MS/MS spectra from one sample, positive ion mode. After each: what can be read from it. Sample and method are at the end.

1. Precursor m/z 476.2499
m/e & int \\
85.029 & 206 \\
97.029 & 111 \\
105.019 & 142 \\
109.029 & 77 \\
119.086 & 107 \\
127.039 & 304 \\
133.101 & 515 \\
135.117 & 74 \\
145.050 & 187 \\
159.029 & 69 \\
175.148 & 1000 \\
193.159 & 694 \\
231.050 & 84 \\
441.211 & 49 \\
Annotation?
Likely formula C22H34O10 ([M+NH4]+, ion C22H38NO10+). It comes off at 13.6 min.
Peak formulas, by exact mass: 85.029 C4H5O2+; 97.029 C5H5O2+; 105.019 C3H5O4+; 109.029 C6H5O2+; 119.086 C9H11+; 127.039 C6H7O3+; 133.101 C10H13+; 135.117 C10H15+; 145.050 C6H9O4+; 159.029 C6H7O5+; 175.148 C13H19+; 193.159 C13H21O+; 231.050 C9H11O7+
Possible structures for C22H34O10 [M+NH4]+ (probability): CC1=CC(=O)CC(C)(C)C1CCC(C)OC1OC(COC(=O)CC(=O)O)C(O)C(O)C1O, p=0.38; CC(=O)CCC1=C(C)CC(OC2OC(COC(=O)CC(=O)O)C(O)C(O)C2O)CC1(C)C (in silico), p=0.04; something else, p=0.58

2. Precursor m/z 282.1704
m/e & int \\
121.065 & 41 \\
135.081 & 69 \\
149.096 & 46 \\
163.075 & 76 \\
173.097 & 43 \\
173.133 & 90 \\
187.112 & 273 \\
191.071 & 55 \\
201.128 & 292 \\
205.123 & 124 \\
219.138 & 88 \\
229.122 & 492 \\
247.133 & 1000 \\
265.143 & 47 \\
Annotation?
The ion is C15H24NO4+. It comes off at 13.6 min.
Peak formulas, by exact mass: 121.065 C8H9O+; 135.081 C9H11O+; 149.096 C10H13O+; 163.075 C10H11O2+; 173.097 C12H13O+; 173.133 C13H17+; 187.112 C13H15O+ loss of C2H9NO3; 201.128 C14H17O+ loss of CH7NO3; 205.123 C13H17O2+ loss of C2H7NO2; 219.138 C14H19O2+ loss of CH5NO2; 229.122 C15H17O2+ loss of 2 H2O + NH3; 247.133 C15H19O3+ loss of H2O + NH3; 265.143 C15H21O4+ loss of NH3

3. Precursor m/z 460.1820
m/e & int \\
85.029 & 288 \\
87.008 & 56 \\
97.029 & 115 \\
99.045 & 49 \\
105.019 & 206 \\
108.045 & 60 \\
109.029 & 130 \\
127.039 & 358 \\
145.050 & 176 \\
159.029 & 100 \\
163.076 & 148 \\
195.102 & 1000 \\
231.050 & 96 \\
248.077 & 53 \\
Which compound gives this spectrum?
Likely formula C20H26O11 ([M+NH4]+, ion C20H30NO11+). It comes off at 13.6 min.
Peak formulas, by exact mass: 85.029 C4H5O2+; 87.008 C3H3O3+; 97.029 C5H5O2+; 99.045 C5H7O2+; 105.019 C3H5O4+; 109.029 C6H5O2+; 127.039 C6H7O3+; 145.050 C6H9O4+; 159.029 C6H7O5+; 163.076 C10H11O2+; 195.102 C11H15O3+; 231.050 C9H11O7+; 248.077 C9H14NO7+
Possible structures for C20H26O11 [M+NH4]+ (probability): C=CCc1cc(OC)c(OC2OC(COC(=O)CC(=O)O)C(O)C(O)C2O)c(OC)c1 (in silico), p=0.11; something else, p=0.89

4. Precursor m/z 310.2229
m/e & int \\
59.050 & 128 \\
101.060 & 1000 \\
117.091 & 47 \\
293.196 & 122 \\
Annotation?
Likely formula C14H28O6 ([M+NH4]+, ion C14H32NO6+). It comes off at 13.8 min.
Peak formulas, by exact mass: 59.050 C3H7O+; 101.060 C5H9O2+; 117.091 C6H13O2+; 293.196 C14H29O6+ loss of NH3

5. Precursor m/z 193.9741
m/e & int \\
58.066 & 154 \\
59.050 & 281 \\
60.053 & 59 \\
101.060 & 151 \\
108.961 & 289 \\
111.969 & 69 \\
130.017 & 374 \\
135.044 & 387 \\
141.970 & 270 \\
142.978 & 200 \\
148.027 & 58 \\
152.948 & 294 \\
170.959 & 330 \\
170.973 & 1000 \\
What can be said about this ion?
No confident match or formula. It comes off at 14.0 min.

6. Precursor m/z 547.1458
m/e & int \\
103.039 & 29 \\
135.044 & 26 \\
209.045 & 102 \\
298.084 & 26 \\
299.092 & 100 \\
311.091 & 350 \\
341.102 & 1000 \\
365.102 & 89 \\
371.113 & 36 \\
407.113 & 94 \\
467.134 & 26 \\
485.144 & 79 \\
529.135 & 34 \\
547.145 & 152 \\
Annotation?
Likely formula C26H26O13 ([M+H]+, ion C26H27O13+). Class: Flavonoids. It comes off at 14.2 min.
Peak formulas, by exact mass: 209.045 C10H9O5+; 299.092 C17H15O5+; 311.091 C18H15O5+; 341.102 C19H17O6+; 365.102 C21H17O6+; 407.113 C23H19O7+; 485.144 C25H25O10+ loss of CH2O3; 547.145 precursor

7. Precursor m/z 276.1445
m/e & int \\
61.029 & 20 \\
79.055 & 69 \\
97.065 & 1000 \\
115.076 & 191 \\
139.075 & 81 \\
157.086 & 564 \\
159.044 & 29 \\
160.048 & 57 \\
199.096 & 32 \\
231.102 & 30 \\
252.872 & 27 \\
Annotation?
Likely formula C12H18O6 ([M+NH4]+, ion C12H22NO6+). It comes off at 14.7 min.
Peak formulas, by exact mass: 79.055 C6H7+; 97.065 C6H9O+; 115.076 C6H11O2+; 139.075 C8H11O2+; 157.086 C8H13O3+

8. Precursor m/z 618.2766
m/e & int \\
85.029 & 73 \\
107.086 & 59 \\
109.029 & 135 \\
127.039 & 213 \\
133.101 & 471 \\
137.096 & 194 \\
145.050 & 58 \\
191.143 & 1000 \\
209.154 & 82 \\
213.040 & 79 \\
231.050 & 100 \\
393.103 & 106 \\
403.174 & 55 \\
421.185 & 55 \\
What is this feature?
Likely formula C28H40O14 ([M+NH4]+, ion C28H44NO14+). It comes off at 14.8 min.
Peak formulas, by exact mass: 85.029 C4H5O2+; 107.086 C8H11+; 109.029 C6H5O2+; 127.039 C6H7O3+; 133.101 C10H13+; 137.096 C9H13O+; 145.050 C6H9O4+; 191.143 C13H19O+; 209.154 C13H21O2+; 213.040 C9H9O6+; 231.050 C9H11O7+; 393.103 C15H21O12+; 421.185 C22H29O8+
Possible structures for C28H40O14 [M+NH4]+ (probability): CC1=CC(=O)CC(C)(C)C1C=CC(C)OC1OC(COC(=O)CC(=O)O)C(O)C(OC(=O)CC(C)(O)CC(=O)O)C1O (in silico), p=0.13; something else, p=0.87

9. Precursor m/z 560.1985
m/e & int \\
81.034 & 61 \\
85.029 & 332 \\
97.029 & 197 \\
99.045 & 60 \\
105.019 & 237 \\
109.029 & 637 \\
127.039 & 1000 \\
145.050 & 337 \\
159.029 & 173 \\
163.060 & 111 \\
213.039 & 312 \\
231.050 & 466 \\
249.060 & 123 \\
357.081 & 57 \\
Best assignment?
Likely formula C24H30O14 ([M+NH4]+, ion C24H34NO14+). It comes off at 15.0 min.
Peak formulas, by exact mass: 81.034 C5H5O+; 85.029 C4H5O2+; 97.029 C5H5O2+; 99.045 C5H7O2+; 105.019 C3H5O4+; 109.029 C6H5O2+; 127.039 C6H7O3+; 145.050 C6H9O4+; 159.029 C6H7O5+; 163.060 C6H11O5+; 213.039 C9H9O6+; 231.050 C9H11O7+; 249.060 C9H13O8+; 357.081 C15H17O10+

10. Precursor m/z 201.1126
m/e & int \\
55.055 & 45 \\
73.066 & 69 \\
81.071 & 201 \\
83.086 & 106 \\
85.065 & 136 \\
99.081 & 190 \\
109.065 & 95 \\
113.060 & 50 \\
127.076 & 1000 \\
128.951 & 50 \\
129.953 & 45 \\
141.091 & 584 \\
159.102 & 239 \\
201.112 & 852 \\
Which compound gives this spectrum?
The ion is C10H17O4+. It comes off at 15.2 min.
Peak formulas, by exact mass: 55.055 C4H7+; 73.066 C4H9O+; 81.071 C6H9+; 83.086 C6H11+; 85.065 C5H9O+; 99.081 C6H11O+; 109.065 C7H9O+ loss of C3H8O3; 113.060 C6H9O2+ loss of C4H8O2; 127.076 C7H11O2+ loss of C3H6O2; 141.091 C8H13O2+ loss of C2H4O2; 159.102 C8H15O3+ loss of C2H2O; 201.112 precursor

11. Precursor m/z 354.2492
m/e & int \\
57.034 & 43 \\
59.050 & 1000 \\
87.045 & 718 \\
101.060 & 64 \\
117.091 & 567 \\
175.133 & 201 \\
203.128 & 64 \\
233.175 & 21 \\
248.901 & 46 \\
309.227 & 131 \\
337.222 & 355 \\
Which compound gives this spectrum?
Likely formula C16H32O7 ([M+NH4]+, ion C16H36NO7+). It comes off at 15.3 min.
Peak formulas, by exact mass: 57.034 C3H5O+; 59.050 C3H7O+; 87.045 C4H7O2+; 101.060 C5H9O2+; 117.091 C6H13O2+; 175.133 C9H19O3+; 309.227 C15H33O6+ loss of CH3NO; 337.222 C16H33O7+ loss of NH3
Possible structures for C16H32O7 [M+NH4]+ (probability): CC(O)COC(C)COC(C)COC(C)COC(C)COC=O (in silico), p=0.11; CC(COC(C)COC(C)COC(C)COC(C)CO)OC=O (in silico), p=0.05; something else, p=0.84

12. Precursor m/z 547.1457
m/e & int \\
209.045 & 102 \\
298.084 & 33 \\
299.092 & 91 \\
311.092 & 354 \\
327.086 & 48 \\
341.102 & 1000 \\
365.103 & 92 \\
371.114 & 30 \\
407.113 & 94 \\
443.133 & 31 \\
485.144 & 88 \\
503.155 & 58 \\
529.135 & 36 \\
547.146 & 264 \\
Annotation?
Likely formula C26H26O13 ([M+H]+, ion C26H27O13+). Class: Flavonoids. It comes off at 15.5 min.
Peak formulas, by exact mass: 209.045 C10H9O5+; 299.092 C17H15O5+; 311.092 C18H15O5+; 327.086 C18H15O6+; 341.102 C19H17O6+; 365.103 C21H17O6+; 407.113 C23H19O7+; 485.144 C25H25O10+ loss of CH2O3; 503.155 C25H27O11+ loss of CO2; 547.146 precursor

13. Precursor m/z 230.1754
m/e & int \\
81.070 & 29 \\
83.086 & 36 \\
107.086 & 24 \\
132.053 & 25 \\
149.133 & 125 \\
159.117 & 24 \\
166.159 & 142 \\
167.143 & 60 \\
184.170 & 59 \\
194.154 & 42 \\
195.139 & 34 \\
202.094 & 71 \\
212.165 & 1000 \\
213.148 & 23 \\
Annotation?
Likely formula C12H23NO3 ([M+H]+, ion C12H24NO3+). Class: Fatty Acyls. It comes off at 15.5 min.
Peak formulas, by exact mass: 149.133 C11H17+ loss of CH7NO3; 166.159 C11H20N+ loss of CH2O2 + H2O; 167.143 C11H19O+ loss of CH5NO2; 184.170 C11H22NO+ loss of CH2O2; 194.154 C12H20NO+ loss of 2 H2O; 212.165 C12H22NO2+ loss of H2O
Possible structures for C12H23NO3 [M+H]+ (probability): 12-amino-12-oxododecanoic acid, NC(=O)CCCCCCCCCCC(=O)O (in silico), p=0.21; something else, p=0.79

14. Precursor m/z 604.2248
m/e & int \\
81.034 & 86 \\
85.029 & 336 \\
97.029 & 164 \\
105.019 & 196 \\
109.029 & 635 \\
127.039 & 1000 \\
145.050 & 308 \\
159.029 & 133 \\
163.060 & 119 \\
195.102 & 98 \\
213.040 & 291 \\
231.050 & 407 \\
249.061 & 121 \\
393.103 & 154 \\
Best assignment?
Likely formula C26H34O15 ([M+NH4]+, ion C26H38NO15+). It comes off at 15.6 min.
Peak formulas, by exact mass: 81.034 C5H5O+; 85.029 C4H5O2+; 97.029 C5H5O2+; 105.019 C3H5O4+; 109.029 C6H5O2+; 127.039 C6H7O3+; 145.050 C6H9O4+; 159.029 C6H7O5+; 163.060 C6H11O5+; 195.102 C11H15O3+; 213.040 C9H9O6+; 231.050 C9H11O7+; 249.061 C9H13O8+; 393.103 C15H21O12+

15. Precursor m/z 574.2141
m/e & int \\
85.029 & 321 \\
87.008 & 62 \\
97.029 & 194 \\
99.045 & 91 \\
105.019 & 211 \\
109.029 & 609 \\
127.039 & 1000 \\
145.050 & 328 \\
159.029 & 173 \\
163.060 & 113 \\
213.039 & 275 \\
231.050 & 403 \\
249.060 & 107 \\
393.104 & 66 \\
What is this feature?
Likely formula C25H32O14 ([M+NH4]+, ion C25H36NO14+). It comes off at 15.9 min.
Peak formulas, by exact mass: 85.029 C4H5O2+; 87.008 C3H3O3+; 97.029 C5H5O2+; 99.045 C5H7O2+; 105.019 C3H5O4+; 109.029 C6H5O2+; 127.039 C6H7O3+; 145.050 C6H9O4+; 159.029 C6H7O5+; 163.060 C6H11O5+; 213.039 C9H9O6+; 231.050 C9H11O7+; 249.060 C9H13O8+; 393.104 C15H21O12+

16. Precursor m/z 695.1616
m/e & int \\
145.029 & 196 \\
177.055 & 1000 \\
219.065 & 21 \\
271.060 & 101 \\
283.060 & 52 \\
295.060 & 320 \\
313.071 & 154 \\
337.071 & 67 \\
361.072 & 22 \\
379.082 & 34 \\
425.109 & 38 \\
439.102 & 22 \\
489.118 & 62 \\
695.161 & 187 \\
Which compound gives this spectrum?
Likely formula C34H30O16 ([M+H]+, ion C34H31O16+). Class: Flavonoids. It comes off at 16.3 min.
Peak formulas, by exact mass: 145.029 C9H5O2+; 177.055 C10H9O3+; 271.060 C15H11O5+; 283.060 C16H11O5+; 295.060 C17H11O5+; 313.071 C17H13O6+; 337.071 C19H13O6+; 489.118 C27H21O9+; 695.161 precursor
Possible structures for C34H30O16 [M+H]+ (probability): COc1cc(C=CC(=O)OC2C(c3c(O)cc(O)c4c(=O)cc(-c5ccc(O)cc5)oc34)OC(COC(=O)CC(=O)O)C(O)C2O)ccc1O (in silico), p=0.17; COc1cc(C=CC(=O)OC2C(c3c(O)cc4oc(-c5ccc(O)cc5)cc(=O)c4c3O)OC(COC(=O)CC(=O)O)C(O)C2O)ccc1O (in silico), p=0.03; something else, p=0.80

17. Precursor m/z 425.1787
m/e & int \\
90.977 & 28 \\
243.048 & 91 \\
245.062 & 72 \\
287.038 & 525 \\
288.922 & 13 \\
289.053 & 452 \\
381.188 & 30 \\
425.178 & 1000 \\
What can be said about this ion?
Likely formula C19H30O9 ([M+Na]+, ion C19H30NaO9+). It comes off at 16.6 min.
Peak formulas, by exact mass: 243.048 C8H12NaO7+; 245.062 C8H14NaO7+; 287.038 C9H12NaO9+; 289.053 C9H14NaO9+; 381.188 C18H30NaO7+ loss of CO2; 425.178 precursor
Possible structures for C19H30O9 [M+Na]+ (probability): C=CC(C)(CCC=C(C)C)OC1OC(COC(=O)CC(=O)O)C(O)C(O)C1O, p=0.49; CC(C)=CCCC(C)=CCOC1OC(COC(=O)CC(=O)O)C(O)C(O)C1O, p=0.18; something else, p=0.33

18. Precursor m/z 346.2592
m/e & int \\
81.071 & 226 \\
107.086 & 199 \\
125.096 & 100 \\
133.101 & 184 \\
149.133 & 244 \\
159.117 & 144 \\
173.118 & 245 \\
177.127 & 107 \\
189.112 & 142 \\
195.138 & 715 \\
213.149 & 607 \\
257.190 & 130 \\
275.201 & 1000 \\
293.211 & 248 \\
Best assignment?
Likely formula C18H32O5 ([M+NH4]+, ion C18H36NO5+). It comes off at 16.8 min.
Peak formulas, by exact mass: 81.071 C6H9+; 107.086 C8H11+; 125.096 C8H13O+; 133.101 C10H13+; 149.133 C11H17+; 159.117 C12H15+; 173.118 C9H17O3+; 177.127 C12H17O+; 189.112 C9H17O4+; 213.149 C12H21O3+; 257.190 C18H25O+ loss of H11NO4; 275.201 C18H27O2+ loss of H9NO3; 293.211 C18H29O3+ loss of 2 H2O + NH3

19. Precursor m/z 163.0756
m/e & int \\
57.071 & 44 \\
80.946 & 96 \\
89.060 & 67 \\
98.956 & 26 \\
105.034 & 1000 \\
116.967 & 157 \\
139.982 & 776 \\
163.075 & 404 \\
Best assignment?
The ion is C10H11O2+. May be an in-source fragment. It comes off at 17.0 min.
Peak formulas, by exact mass: 105.034 C7H5O+ loss of C3H6O; 163.075 precursor

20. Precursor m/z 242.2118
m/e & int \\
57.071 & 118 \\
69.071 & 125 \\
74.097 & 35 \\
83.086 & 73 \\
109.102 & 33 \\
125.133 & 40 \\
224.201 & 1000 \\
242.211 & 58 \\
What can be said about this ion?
The ion is C14H28NO2+. It comes off at 17.0 min.
Peak formulas, by exact mass: 57.071 C4H9+; 69.071 C5H9+; 83.086 C6H11+; 125.133 C9H17+; 224.201 C14H26NO+ loss of H2O; 242.211 precursor
Possible structures for C14H27NO2 [M+H]+ (probability): 14-aminotetradec-9-enoic acid, NCCCCC=CCCCCCCCC(=O)O, p=0.10; something else, p=0.90

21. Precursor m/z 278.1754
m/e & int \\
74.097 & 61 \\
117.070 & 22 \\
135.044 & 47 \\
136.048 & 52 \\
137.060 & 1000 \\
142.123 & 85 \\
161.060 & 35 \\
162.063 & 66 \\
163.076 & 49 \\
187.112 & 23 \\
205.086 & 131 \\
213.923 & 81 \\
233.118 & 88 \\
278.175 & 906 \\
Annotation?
Level 3: related to the [M+H]+ ion of N-Isobutyl-5-(1,3-benzodioxol-5-yl)-4-pentenamide, CC(C)CNC(=O)CCC=Cc1ccc2c(c1)OCO2, with +H2 (+2.0157 Da). (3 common, 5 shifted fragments) Formula C16H23NO3, [M+H]+. Likely change: two more hydrogens (a reduced form). The scaffold is a hypothesis. It comes off at 17.1 min.
Peak formulas, by exact mass: 74.097 C4H12N+; 117.070 C9H9+; 135.044 C8H7O2+; 137.060 C8H9O2+; 161.060 C10H9O2+; 163.076 C10H11O2+; 205.086 C12H13O3+ loss of C4H11N; 278.175 precursor

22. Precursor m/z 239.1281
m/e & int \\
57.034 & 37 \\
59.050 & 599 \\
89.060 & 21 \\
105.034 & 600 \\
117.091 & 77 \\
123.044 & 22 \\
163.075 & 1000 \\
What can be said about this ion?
Likely formula C13H18O4 ([M+H]+, ion C13H19O4+). It comes off at 17.1 min.
Peak formulas, by exact mass: 59.050 C3H7O+; 105.034 C7H5O+; 117.091 C6H13O2+; 163.075 C10H11O2+ loss of C3H8O2
Possible structures for C13H18O4 [M+H]+ (probability): 2-[2-(2-methoxyethoxy)ethoxy]-1-phenylethanone, COCCOCCOCC(=O)c1ccccc1, p=0.14; 1-(2-hydroxypropoxy)propan-2-yl benzoate, CC(O)COCC(C)OC(=O)c1ccccc1, p=0.09; something else, p=0.77

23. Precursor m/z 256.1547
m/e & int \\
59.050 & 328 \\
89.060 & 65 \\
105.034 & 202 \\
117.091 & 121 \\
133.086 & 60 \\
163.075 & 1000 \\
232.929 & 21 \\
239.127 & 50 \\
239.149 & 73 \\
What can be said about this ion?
Likely formula C13H18O4 ([M+NH4]+, ion C13H22NO4+). Class: Benzene and substituted derivatives. It comes off at 17.1 min.
Peak formulas, by exact mass: 59.050 C3H7O+; 89.060 C4H9O2+; 105.034 C7H5O+; 117.091 C6H13O2+; 133.086 C6H13O3+; 163.075 C10H11O2+ loss of C3H11NO2; 239.127 C13H19O4+ loss of NH3
Possible structures for C13H18O4 [M+NH4]+ (probability): 1-(2-hydroxypropoxy)propan-2-yl benzoate, CC(O)COCC(C)OC(=O)c1ccccc1, p=0.13; 1-(1-hydroxypropan-2-yloxy)propan-2-yl benzoate, CC(CO)OCC(C)OC(=O)c1ccccc1, p=0.10; 2-(2-hydroxypropoxy)propyl benzoate, CC(O)COC(C)COC(=O)c1ccccc1, p=0.04; 2-(1-hydroxypropan-2-yloxy)propyl benzoate, CC(CO)OC(C)COC(=O)c1ccccc1, p=0.03; something else, p=0.70

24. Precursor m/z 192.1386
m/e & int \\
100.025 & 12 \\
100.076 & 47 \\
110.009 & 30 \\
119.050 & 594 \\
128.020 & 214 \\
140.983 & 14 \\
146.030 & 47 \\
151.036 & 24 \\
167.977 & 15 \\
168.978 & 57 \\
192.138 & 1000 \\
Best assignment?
The ion is C12H18NO+. Class: Benzene and substituted derivatives. It comes off at 17.5 min.
Peak formulas, by exact mass: 100.076 C5H10NO+ loss of C7H8; 119.050 C8H7O+ loss of C4H11N; 192.138 precursor

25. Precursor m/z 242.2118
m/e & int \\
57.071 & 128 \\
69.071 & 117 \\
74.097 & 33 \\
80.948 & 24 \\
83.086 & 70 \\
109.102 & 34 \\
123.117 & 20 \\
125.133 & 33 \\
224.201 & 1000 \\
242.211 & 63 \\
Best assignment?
The ion is C14H28NO2+. It comes off at 17.6 min.
Peak formulas, by exact mass: 57.071 C4H9+; 69.071 C5H9+; 83.086 C6H11+; 224.201 C14H26NO+ loss of H2O; 242.211 precursor
Possible structures for C14H27NO2 [M+H]+ (probability): 14-aminotetradec-9-enoic acid, NCCCCC=CCCCCCCCC(=O)O, p=0.10; something else, p=0.90

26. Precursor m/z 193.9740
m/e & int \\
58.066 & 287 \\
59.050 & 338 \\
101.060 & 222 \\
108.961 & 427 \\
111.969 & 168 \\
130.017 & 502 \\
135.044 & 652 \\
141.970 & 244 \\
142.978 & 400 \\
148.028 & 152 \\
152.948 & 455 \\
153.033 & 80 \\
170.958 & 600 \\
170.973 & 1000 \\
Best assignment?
Unassigned. It comes off at 17.6 min.

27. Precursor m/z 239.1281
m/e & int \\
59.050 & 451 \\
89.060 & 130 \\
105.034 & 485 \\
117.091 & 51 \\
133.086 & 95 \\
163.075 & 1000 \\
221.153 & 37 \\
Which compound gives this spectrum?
Likely formula C13H18O4 ([M+H]+, ion C13H19O4+). It comes off at 17.6 min.
Peak formulas, by exact mass: 59.050 C3H7O+; 89.060 C4H9O2+; 105.034 C7H5O+; 117.091 C6H13O2+; 133.086 C6H13O3+; 163.075 C10H11O2+ loss of C3H8O2
Possible structures for C13H18O4 [M+H]+ (probability): 2-[2-(2-methoxyethoxy)ethoxy]-1-phenylethanone, COCCOCCOCC(=O)c1ccccc1, p=0.14; 1-(2-hydroxypropoxy)propan-2-yl benzoate, CC(O)COCC(C)OC(=O)c1ccccc1, p=0.09; something else, p=0.77

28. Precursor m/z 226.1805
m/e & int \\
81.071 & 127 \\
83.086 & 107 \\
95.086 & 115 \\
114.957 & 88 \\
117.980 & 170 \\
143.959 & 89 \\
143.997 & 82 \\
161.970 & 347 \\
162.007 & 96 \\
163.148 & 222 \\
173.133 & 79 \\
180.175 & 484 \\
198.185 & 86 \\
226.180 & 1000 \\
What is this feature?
The ion is C13H24NO2+. It comes off at 17.7 min.
Peak formulas, by exact mass: 81.071 C6H9+; 83.086 C6H11+; 95.086 C7H11+; 163.148 C12H19+ loss of CH5NO2; 173.133 C13H17+ loss of 2 H2O + NH3; 180.175 C12H22N+ loss of CH2O2; 198.185 C12H24NO+ loss of CO; 226.180 precursor
Possible structures (probability): 13-amino-13-oxotridecanoic acid, NC(=O)CCCCCCCCCCCC(=O)O as [M+H-H2O]+ (in silico), p=0.09; azacyclotetradecane-2,14-dione, O=C1CCCCCCCCCCCC(=O)N1 as [M+H]+, p=0.05; something else, p=0.86

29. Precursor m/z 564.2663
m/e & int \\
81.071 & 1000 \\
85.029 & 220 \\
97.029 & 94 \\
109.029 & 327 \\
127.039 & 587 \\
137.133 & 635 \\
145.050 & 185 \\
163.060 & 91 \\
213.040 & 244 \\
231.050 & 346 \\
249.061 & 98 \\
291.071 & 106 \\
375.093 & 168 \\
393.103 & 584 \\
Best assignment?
Likely formula C25H38O13 ([M+NH4]+, ion C25H42NO13+). It comes off at 17.9 min.
Peak formulas, by exact mass: 81.071 C6H9+; 85.029 C4H5O2+; 97.029 C5H5O2+; 109.029 C6H5O2+; 127.039 C6H7O3+; 137.133 C10H17+; 145.050 C6H9O4+; 163.060 C6H11O5+; 213.040 C9H9O6+; 231.050 C9H11O7+; 249.061 C9H13O8+; 291.071 C11H15O9+; 375.093 C15H19O11+; 393.103 C15H21O12+

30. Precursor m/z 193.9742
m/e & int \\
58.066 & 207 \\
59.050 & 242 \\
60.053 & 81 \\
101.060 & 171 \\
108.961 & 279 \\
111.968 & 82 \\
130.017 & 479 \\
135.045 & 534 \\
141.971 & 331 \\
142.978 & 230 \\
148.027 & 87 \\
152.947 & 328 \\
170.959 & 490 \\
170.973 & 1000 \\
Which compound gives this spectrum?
Unknown. It comes off at 17.9 min.

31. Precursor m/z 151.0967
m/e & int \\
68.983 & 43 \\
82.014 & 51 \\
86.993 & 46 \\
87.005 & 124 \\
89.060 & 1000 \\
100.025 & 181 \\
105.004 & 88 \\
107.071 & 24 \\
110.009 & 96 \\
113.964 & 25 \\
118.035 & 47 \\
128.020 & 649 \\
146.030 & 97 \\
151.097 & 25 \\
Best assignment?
The ion is C6H15O4+. Class: Organooxygen compounds. May be an in-source fragment. It comes off at 18.1 min.
Peak formulas, by exact mass: 89.060 C4H9O2+ loss of C2H6O2; 151.097 precursor

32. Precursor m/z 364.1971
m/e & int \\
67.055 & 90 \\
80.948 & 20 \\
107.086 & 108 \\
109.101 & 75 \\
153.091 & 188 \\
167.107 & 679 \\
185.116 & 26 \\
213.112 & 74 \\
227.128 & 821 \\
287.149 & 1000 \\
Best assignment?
Likely formula C16H26O8 ([M+NH4]+, ion C16H30NO8+). Class: Carboxylic acids and derivatives. It comes off at 18.2 min.
Peak formulas, by exact mass: 67.055 C5H7+; 107.086 C8H11+; 109.101 C8H13+; 153.091 C9H13O2+; 167.107 C10H15O2+; 213.112 C11H17O4+; 227.128 C12H19O4+; 287.149 C14H23O6+ loss of C2H7NO2

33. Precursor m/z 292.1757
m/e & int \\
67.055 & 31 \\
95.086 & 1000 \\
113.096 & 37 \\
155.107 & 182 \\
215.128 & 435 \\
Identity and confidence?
Likely formula C13H22O6 ([M+NH4]+, ion C13H26NO6+). Class: Carboxylic acids and derivatives. It comes off at 18.2 min.
Peak formulas, by exact mass: 95.086 C7H11+; 155.107 C9H15O2+; 215.128 C11H19O4+ loss of C2H7NO2

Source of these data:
Species: Piper auritum
Acquired on: Q Exactive
Material: stem
Data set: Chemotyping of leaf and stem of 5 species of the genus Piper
Tags: piper
